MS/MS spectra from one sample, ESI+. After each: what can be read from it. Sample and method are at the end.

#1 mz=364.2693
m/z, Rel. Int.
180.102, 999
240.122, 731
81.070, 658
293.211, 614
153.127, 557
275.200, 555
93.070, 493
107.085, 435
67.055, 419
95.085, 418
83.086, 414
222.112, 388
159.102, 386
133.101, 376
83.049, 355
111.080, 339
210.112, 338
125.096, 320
The ion is C18H38NO6+. Likely class: Fatty Acyls. Estimated probability 1.00. RT = 3.4 min

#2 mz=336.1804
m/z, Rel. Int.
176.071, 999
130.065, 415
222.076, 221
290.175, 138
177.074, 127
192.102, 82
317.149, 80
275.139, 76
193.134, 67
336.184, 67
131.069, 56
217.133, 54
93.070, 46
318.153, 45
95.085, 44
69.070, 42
C18H26NO5+; most likely C18H25NO5 as [M+H]+. No structure assigned. Likely class: Carboxylic acids and derivatives. Estimated probability 0.95. RT = 3.5 min.
Possible structures for C18H25NO5 [M+H]+ (probability): CCCCCC(=O)CC(NC(Cc1ccccc1)C(=O)O)C(=O)O (in silico), p=0.17; none of these, p=0.83

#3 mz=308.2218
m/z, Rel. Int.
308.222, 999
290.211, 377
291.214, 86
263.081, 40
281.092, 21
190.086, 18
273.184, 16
The ion is C18H30NO3+. Estimated probability 1.00. RT = 3.5 min

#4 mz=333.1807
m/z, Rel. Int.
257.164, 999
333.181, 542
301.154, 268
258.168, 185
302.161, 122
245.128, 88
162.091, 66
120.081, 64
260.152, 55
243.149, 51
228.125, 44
C18H25N2O4+; most likely C18H24N2O4 as [M+H]+. No structure assigned. Estimated probability 0.97. RT = 3.5 min

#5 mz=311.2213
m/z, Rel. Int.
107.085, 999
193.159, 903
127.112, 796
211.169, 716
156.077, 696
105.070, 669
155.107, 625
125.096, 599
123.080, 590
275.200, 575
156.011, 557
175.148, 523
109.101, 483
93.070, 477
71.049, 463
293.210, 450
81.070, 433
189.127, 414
The ion is C18H31O4+. Estimated probability 1.00. RT = 3.5 min

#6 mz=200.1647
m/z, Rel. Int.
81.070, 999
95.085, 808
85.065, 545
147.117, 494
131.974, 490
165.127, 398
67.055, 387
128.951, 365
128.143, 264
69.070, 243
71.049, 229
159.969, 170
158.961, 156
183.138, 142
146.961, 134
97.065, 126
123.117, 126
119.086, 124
The ion is C11H22NO2+. Estimated probability 0.96. RT = 3.5 min

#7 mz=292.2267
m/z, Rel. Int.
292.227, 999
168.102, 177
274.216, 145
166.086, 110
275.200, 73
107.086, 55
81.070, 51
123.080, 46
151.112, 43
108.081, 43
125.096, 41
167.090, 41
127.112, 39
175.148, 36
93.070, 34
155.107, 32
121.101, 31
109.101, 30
C18H30NO2+; most likely C18H29NO2 as [M+H]+. No structure assigned. Estimated probability 0.84. RT = 3.5 min

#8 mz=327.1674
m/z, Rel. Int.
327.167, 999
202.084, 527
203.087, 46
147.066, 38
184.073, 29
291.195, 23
Not annotated. RT = 3.5 min
